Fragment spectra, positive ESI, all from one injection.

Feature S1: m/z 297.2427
69.0703  26 = C5H9+ / 95.0857  35 = C7H11+ / 109.1016  100 = C8H13+ / 121.1018  24 = C9H13+ / 123.1172  36 = C9H15+ / 137.0966  53 = C9H13O+ / 139.1120  20 = C9H15O+ / 149.1328  55 = C11H17+ / 203.1803  21 = C15H23+ (C3H10O3 lost) / 279.2321  65 = C18H31O2+ (H2O lost)
Which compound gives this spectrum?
The ion is C18H33O3+. Elutes at 5.7 min.

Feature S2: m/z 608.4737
89.0599  11 / 133.0865  4 / 309.2792  100 = C20H37O2+ / 310.2826  14
Which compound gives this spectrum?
Ion C32H66NO9+, likely [M+NH4]+ of C32H62O9; structure open. Class: Fatty Acyls. Elutes at 7.5 min.
Structure candidates for C32H62O9 [M+NH4]+, most likely first: CCCCCCCCC=CCCCCCCCC(=O)OCCOCCOCCOCCOCCOCCOCCO (in silico), p=0.21 | none of these, p=0.79

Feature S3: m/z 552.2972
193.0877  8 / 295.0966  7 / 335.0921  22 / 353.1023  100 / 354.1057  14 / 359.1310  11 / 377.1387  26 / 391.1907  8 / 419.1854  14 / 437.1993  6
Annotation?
Unknown. Elutes at 5.9 min.

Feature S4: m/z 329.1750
163.0757  23 = C10H11O2+ / 223.1122  23 = C16H15O+ / 241.1225  19 = C16H17O2+ (C4H8O2 lost) / 251.1071  57 = C17H15O2+ (C3H10O2 lost) / 254.0948  14 = C16H14O3+• / 259.1334  30 = C16H19O3+ (C4H6O lost) / 269.1176  100 = C17H17O3+ (C3H8O lost) / 287.1282  60 = C17H19O4+ (C3H6 lost) / 301.1790  21 = C19H25O3+ (CO lost) / 329.1741  20 = precursor
What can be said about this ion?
The ion is C20H25O4+. Elutes at 5.3 min.

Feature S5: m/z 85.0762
54.0331  5 = C3H4N+ (CH5N lost) / 58.0657  6 = C3H8N+ (HCN lost) / 62.9731  5 / 68.0499  16 = C4H6N+ (NH3 lost) / 75.0808  6 / 85.0762  100 = precursor
Which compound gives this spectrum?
Ion C4H9N2+, likely [M+H]+ of C4H8N2; structure open. Elutes at 7.8 min.
Structure candidates for C4H8N2 [M+H]+, most likely first: buta-1,3-diene-2,3-diamine, C=C(N)C(=C)N, p=0.10 | 2-(azirin-1-yl)ethanamine, NCCN1C=C1 (in silico), p=0.07 | (1-methylazirin-2-yl)methanamine, CN1C=C1CN, p=0.05 | none of these, p=0.78

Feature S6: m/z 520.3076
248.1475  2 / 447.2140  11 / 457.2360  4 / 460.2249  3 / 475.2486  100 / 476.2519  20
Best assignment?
Not annotated. Elutes at 7.3 min.

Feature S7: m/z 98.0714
54.0344  26 = C3H4N+ (CH4N2 lost) / 56.0501  3 / 57.0453  40 = C2H5N2+ (C2H3N lost) / 71.0608  4 = C3H7N2+ (HCN lost) / 81.0450  97 = C4H5N2+ (NH3 lost) / 82.0483  6 / 82.0654  4 / 98.0715  100 = precursor
Which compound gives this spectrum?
The ion is C4H8N3+. Elutes at 7.8 min.

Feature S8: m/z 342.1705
105.0336  8 = C7H5O+ / 149.0965  3 / 163.0756  11 = C10H11O2+ / 253.1089  2 / 254.1170  4 = C16H16NO2+ (C4H8O2 lost) / 296.1649  24 = C19H22NO2+ (CH2O2 lost) / 297.1683  8 / 314.1754  100 = C19H24NO3+ (CO lost) / 315.1790  32 / 342.1706  30 = precursor
Which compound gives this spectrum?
The ion is C20H24NO4+. Elutes at 7.2 min.

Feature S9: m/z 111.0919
58.0531  3 / 68.0498  6 = C4H6N+ (C2H5N lost) / 69.0452  12 = C3H5N2+ (C3H6 lost) / 70.0402  2 / 70.0656  21 = C4H8N+ (C2H3N lost) / 83.0606  4 = C4H7N2+ (C2H4 lost) / 88.0045  2 / 93.0450  3 / 94.0651  3 = C6H8N+ (NH3 lost) / 111.0919  100 = precursor
Annotation?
The ion is C6H11N2+. Elutes at 7.8 min.

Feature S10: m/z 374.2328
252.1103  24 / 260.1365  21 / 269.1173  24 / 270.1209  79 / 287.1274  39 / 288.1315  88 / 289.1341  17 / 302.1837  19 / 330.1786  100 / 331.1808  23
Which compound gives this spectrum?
No confident match or formula. Elutes at 5.3 min.

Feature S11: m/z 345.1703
99.0440  16 = C5H7O2+ / 215.0710  69 = C13H11O3+ / 215.1066  13 = C14H15O2+ / 229.1225  27 = C15H17O2+ / 239.1070  21 = C16H15O2+ / 257.1178  100 = C16H17O3+ (C4H8O2 lost) / 271.1698  16 = C18H23O2+ (C2H2O3 lost) / 281.1541  18 = C19H21O2+ (CH2O2 + H2O lost) / 299.1649  57 = C19H23O3+ (CH2O2 lost) / 303.1225  54 = C17H19O5+ (C3H6 lost)
Best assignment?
The ion is C20H25O5+. Elutes at 5.3 min.

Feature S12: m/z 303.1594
189.0916  38 = C12H13O2+ / 191.0707  25 = C11H11O3+ / 215.1065  31 = C14H15O2+ (C4H8O2 lost) / 217.0864  100 = C13H13O3+ (C5H10O lost) / 219.1019  24 = C13H15O3+ (C5H8O lost) / 233.1180  42 = C14H17O3+ (C4H6O lost) / 257.1534  44 = C17H21O2+ (CH2O2 lost) / 261.1125  36 = C15H17O4+ (C3H6 lost) / 285.1493  37 = C18H21O3+ (H2O lost) / 303.1592  21 = precursor
Which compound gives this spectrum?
The ion is C18H23O4+. Elutes at 5.6 min.

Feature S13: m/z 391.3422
57.0704  7 = C4H9+ / 89.0599  100 / 97.0650  8 = C6H9O+ / 99.0442  6 = C5H7O2+ / 107.0706  10 = C4H11O3+ / 113.0601  5 = C6H9O2+ / 133.0864  49 / 149.0237  49 / 151.0966  12 = C6H15O4+ / 195.1234  15 = C8H19O5+
Identity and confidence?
Ion C22H47O5+, likely [M+H]+ of C22H46O5; structure open. Elutes at 7.1 min.
Structure candidates for C22H46O5 [M+H]+, most likely first: 2-[2-[2-(2-tetradecoxyethoxy)ethoxy]ethoxy]ethanol, CCCCCCCCCCCCCCOCCOCCOCCOCCO, p=0.49 | none of these, p=0.51

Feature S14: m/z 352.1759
67.0547  30 = C5H7+ / 85.0650  62 = C5H9O+ / 95.0493  94 = C6H7O+ / 127.0758  72 = C7H11O2+ / 155.0706  100 = C8H11O3+ / 156.0743  15 / 179.0708  69 = C10H11O3+ / 180.0742  11 / 233.1181  12 = C14H17O3+ / 275.1278  12 = C16H19O4+ (C2H7NO2 lost)
Identity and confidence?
Ion C18H26NO6+, likely [M+NH4]+ of C18H22O6; structure open. Elutes at 5.5 min.

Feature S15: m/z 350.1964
97.0649  4 / 99.0442  2 / 101.0597  3 / 123.0808  2 / 179.0342  6 = C9H7O4+ / 203.1075  5 = C13H15O2+ / 249.1126  100 = C14H17O4+ / 250.1152  7 / 291.1593  20 = C17H23O4+ (C2H5NO lost) / 333.2540  12
Identity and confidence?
Ion C19H28NO5+, likely [M+NH4]+ of C19H24O5; structure open. Elutes at 5.6 min.

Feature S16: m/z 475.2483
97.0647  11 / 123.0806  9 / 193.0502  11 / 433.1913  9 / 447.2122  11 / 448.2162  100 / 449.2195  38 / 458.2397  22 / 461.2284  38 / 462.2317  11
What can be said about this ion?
Unknown. Elutes at 7.3 min.

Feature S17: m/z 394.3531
57.0704  6 = C4H9+ / 71.0859  4 = C5H11+ / 85.1013  4 = C6H13+ / 89.0599  100 / 107.0705  7 = C4H11O3+ / 123.0808  4 / 133.0864  62 / 151.0971  8 = C6H15O4+ / 177.1129  10 / 195.1233  42 = C8H19O5+
Best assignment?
Ion C21H48NO5+, likely [M+NH4]+ of C21H44O5; structure open. Elutes at 6.8 min.
Structure candidates for C21H44O5 [M+NH4]+, most likely first: 2-[2-[2-(2-tridecoxyethoxy)ethoxy]ethoxy]ethanol, CCCCCCCCCCCCCOCCOCCOCCOCCO, p=0.13 | 2-[2-[2-(2-tridecan-7-yloxyethoxy)ethoxy]ethoxy]ethanol, CCCCCCC(CCCCCC)OCCOCCOCCOCCO, p=0.06 | CCCCCCCCCCCC(C)OCCOCCOCCOCCO (in silico), p=0.04 | none of these, p=0.77

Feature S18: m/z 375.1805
71.0496  4 = C4H7O+ / 97.0649  2 / 273.1127  87 = C16H17O4+ / 274.1160  25 / 315.1596  100 = C19H23O4+ (C2H4O2 lost) / 316.1631  35 / 335.1629  3
What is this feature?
Ion C21H27O6+, likely [M+H]+ of C21H26O6; structure open. Elutes at 5.7 min.

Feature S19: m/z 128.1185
59.0609  16 = C2H7N2+ (C4H7N lost) / 60.0449  6 / 70.0655  49 = C4H8N+ (C2H6N2 lost) / 83.0604  5 = C4H7N2+ (C2H7N lost) / 85.0763  39 = C4H9N2+ (C2H5N lost) / 111.0919  100 = C6H11N2+ (NH3 lost) / 112.0952  2 / 128.1185  15 = precursor
Which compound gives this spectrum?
The ion is C6H14N3+. Elutes at 7.7 min.
Structure candidates for C6H13N3 [M+H]+, most likely first: 2-(2-methyl-4,5-dihydroimidazol-1-yl)ethanamine, CC1=NCCN1CCN, p=0.10 | none of these, p=0.90

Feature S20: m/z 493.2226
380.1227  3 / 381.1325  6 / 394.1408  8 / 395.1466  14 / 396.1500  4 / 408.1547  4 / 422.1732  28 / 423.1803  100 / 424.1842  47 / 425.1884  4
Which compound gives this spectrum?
Not annotated. Elutes at 6.4 min.

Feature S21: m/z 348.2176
113.0600  100 = C6H9O2+ / 114.0634  12 / 177.0915  33 = C11H13O2+ / 193.0869  16 = C11H13O3+ / 217.1231  17 = C14H17O2+ / 219.1385  41 = C14H19O2+ / 245.1178  38 = C15H17O3+ / 246.1206  16 / 261.1495  22 = C16H21O3+ (C4H9NO lost) / 331.1911  15 = C20H27O4+ (NH3 lost)
Which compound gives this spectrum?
Ion C20H30NO4+, likely [M+NH4]+ of C20H26O4; structure open. Elutes at 5.4 min.

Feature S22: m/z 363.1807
219.0653  7 = C12H11O4+ / 231.0656  6 = C13H11O4+ / 233.1175  13 = C14H17O3+ / 247.0604  32 = C13H11O5+ / 261.1126  38 = C15H17O4+ / 262.1162  8 / 288.0999  7 / 289.1075  100 = C16H17O5+ (C4H10O lost) / 290.1111  27 / 331.1542  13 = C19H23O5+ (CH4O lost)
What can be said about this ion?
Ion C20H27O6+, likely [M+H]+ of C20H26O6; structure open. Elutes at 5.8 min.

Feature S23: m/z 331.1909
113.0599  55 = C6H9O2+ / 121.1020  34 = C9H13+ / 149.0599  100 = C9H9O2+ / 149.0961  28 = C10H13O+ / 165.0912  70 = C10H13O2+ / 177.0916  28 = C11H13O2+ / 217.1229  28 = C14H17O2+ / 243.1382  26 = C16H19O2+ (C4H8O2 lost) / 285.1857  38 = C19H25O2+ (CH2O2 lost) / 313.1794  29 = C20H25O3+ (H2O lost)
Identity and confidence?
The ion is C20H27O4+. Elutes at 5.4 min.

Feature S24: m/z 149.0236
65.0391  4 = C5H5+ (C3O3 lost) / 93.0335  2 = C6H5O+ (C2O2 lost) / 100.0245  1 / 105.0337  4 = C7H5O+ (CO2 lost) / 110.0089  1 / 111.0443  1 / 121.0287  17 = C7H5O2+ (CO lost) / 122.0321  2 / 128.0195  2 / 149.0237  100 = precursor
Identity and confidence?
The ion is C8H5O3+. Elutes at 6.2 min.

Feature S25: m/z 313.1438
91.0543  16 = C7H7+ / 105.0336  50 = C7H5O+ / 190.0635  12 = C11H10O3+• / 197.0963  11 = C14H13O+ / 235.1122  100 = C17H15O+ (C2H6O3 lost) / 236.1148  12 / 248.0838  14 = C17H12O2+• / 253.1223  11 = C17H17O2+ (C2H4O2 lost) / 263.1070  51 = C18H15O2+ (CH6O2 lost) / 313.1443  22 = precursor
What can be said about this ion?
The ion is C19H21O4+. Elutes at 5.5 min.

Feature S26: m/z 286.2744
69.0703  46 = C5H9+ / 83.0859  27 = C6H11+ / 95.0857  33 = C7H11+ / 109.1015  100 = C8H13+ / 123.1171  72 = C9H15+ / 127.1121  27 = C8H15O+ / 137.1329  51 = C10H17+ / 149.1328  28 = C11H17+ / 163.1485  24 / 191.1800  31 = C14H23+ (C3H13NO2 lost)
Identity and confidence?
Ion C17H36NO2+, likely [M+NH4]+ of C17H32O2; structure open. Elutes at 6.0 min.

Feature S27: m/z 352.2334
57.0704  23 = C4H9+ / 71.0859  20 = C5H11+ / 85.1014  19 = C6H13+ / 89.0599  100 = C4H9O2+ / 97.0650  22 = C6H9O+ / 101.0598  14 = C5H9O2+ / 123.0808  11 / 131.0710  10 = C6H11O3+ / 133.0863  39 = C6H13O3+ / 195.1235  24 = C8H19O5+
Best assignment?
Ion C16H34NO7+, likely [M+NH4]+ of C16H30O7; structure open. Elutes at 5.8 min.

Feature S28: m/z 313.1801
135.0808  26 = C9H11O+ / 163.0755  37 = C10H11O2+ / 225.1277  26 = C16H17O+ (C4H8O2 lost) / 235.1121  13 = C17H15O+ (C3H10O2 lost) / 238.0995  14 = C16H14O2+• / 243.1385  33 = C16H19O2+ (C4H6O lost) / 253.1226  100 = C17H17O2+ (C3H8O lost) / 271.1332  53 = C17H19O3+ (C3H6 lost) / 285.1840  29 / 313.1807  24 = precursor
What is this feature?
Ion C20H25O3+, likely [M+H]+ of C20H24O3; structure open. Elutes at 5.3 min.

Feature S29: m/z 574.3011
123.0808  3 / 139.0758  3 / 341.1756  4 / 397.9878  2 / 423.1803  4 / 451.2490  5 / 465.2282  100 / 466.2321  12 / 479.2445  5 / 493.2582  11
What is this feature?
No annotation. Elutes at 5.6 min.

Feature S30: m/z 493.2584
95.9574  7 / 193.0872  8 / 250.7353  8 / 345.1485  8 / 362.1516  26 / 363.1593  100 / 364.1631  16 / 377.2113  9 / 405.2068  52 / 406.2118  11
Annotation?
Unassigned. Elutes at 5.5 min.

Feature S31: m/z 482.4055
87.0441  2 / 89.0599  100 / 90.0633  7 / 133.0863  63 / 134.0895  6 / 177.1125  11 / 195.1226  3 / 239.1491  3 / 283.1749  6 = C12H27O7+
Best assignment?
Ion C25H56NO7+, likely [M+NH4]+ of C25H52O7; structure open. Elutes at 6.7 min.
Structure candidates for C25H52O7 [M+NH4]+, most likely first: CCCCCCCCCCCCCOCCOCCOCCOCCOCCOCCO, p=0.38 | none of these, p=0.62

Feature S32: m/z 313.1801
135.0808  33 = C9H11O+ / 149.0601  100 = C9H9O2+ / 163.0756  34 = C10H11O2+ / 225.1275  35 = C16H17O+ (C4H8O2 lost) / 238.0997  18 = C16H14O2+• / 243.1381  28 = C16H19O2+ (C4H6O lost) / 253.1225  80 = C17H17O2+ (C3H8O lost) / 254.1264  21 / 271.1337  43 = C17H19O3+ (C3H6 lost) / 285.1844  27 = C19H25O2+ (CO lost)
Best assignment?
Ion C20H25O3+, likely [M+H]+ of C20H24O3; structure open. Elutes at 5.8 min.

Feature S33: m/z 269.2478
69.0703  65 = C5H9+ / 83.0858  33 = C6H11+ / 95.0857  33 = C7H11+ / 107.0856  21 = C8H11+ / 109.1015  100 = C8H13+ / 111.1172  21 = C8H15+ / 123.1171  67 = C9H15+ / 137.1327  35 = C10H17+ / 149.1327  23 / 163.1483  21
Best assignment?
Ion C17H33O2+, likely [M+H]+ of C17H32O2; structure open. Elutes at 6.1 min.
Structure candidates for C17H32O2 [M+H]+, most likely first: CC(O)CC1C(C)(O)CCC2C(C)(C)CCCC21C, p=0.16 | none of these, p=0.84

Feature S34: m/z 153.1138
70.0655  22 = C4H8N+ (C3H5N3 lost) / 85.0763  11 = C4H9N2+ (C3H4N2 lost) / 95.0606  13 = C5H7N2+ (C2H6N2 lost) / 110.0716  35 = C5H8N3+ (C2H5N lost) / 111.0804  17 / 111.0920  34 = C6H11N2+ (CH2N2 lost) / 112.0508  14 / 112.0872  100 = C5H10N3+ (C2H3N lost) / 136.0874  22 = C7H10N3+ (NH3 lost) / 153.1137  71 = precursor
Which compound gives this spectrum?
The ion is C7H13N4+. Elutes at 7.8 min.

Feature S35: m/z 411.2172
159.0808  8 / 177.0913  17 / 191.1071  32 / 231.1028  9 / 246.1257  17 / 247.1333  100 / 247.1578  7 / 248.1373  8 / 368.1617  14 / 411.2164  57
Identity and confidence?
No annotation. Elutes at 7.7 min.

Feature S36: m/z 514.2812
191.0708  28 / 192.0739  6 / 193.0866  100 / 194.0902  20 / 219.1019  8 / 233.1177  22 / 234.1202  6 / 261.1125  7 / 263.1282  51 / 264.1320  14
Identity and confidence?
Not annotated. Elutes at 5.8 min.

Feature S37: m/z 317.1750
95.0859  9 = C7H11+ / 97.0649  10 = C6H9O+ / 123.0809  9 / 151.0757  13 = C9H11O2+ / 193.0860  12 = C11H13O3+ / 229.1228  9 = C15H17O2+ (C4H8O2 lost) / 257.1175  10 = C16H17O3+ (C3H8O lost) / 275.1283  27 = C16H19O4+ (C3H6 lost) / 276.1306  11 / 317.1752  100 = precursor
What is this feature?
Ion C19H25O4+, likely [M+H]+ of C19H24O4; structure open. Elutes at 5.5 min.

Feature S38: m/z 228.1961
67.0548  20 = C5H7+ / 69.0702  21 = C5H9+ / 81.0701  39 = C6H9+ / 83.0858  45 = C6H11+ / 95.0856  100 = C7H11+ / 97.1016  32 = C7H13+ / 109.1014  69 = C8H13+ / 119.0860  18 = C9H11+ / 133.1016  26 = C10H13+ (C3H13NO2 lost) / 175.1487  51 = C13H19+ (2 H2O + NH3 lost)
Annotation?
The ion is C13H26NO2+. Elutes at 7.4 min.

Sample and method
Species: Homo sapiens
Instrument: Q Exactive
Study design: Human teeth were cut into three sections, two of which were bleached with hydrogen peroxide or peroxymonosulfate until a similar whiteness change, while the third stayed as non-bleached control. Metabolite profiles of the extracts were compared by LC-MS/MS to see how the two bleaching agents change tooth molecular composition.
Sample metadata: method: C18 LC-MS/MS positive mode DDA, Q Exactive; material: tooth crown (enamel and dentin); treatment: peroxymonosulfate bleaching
Dataset: phase 3 300 human teeth samples
Accession: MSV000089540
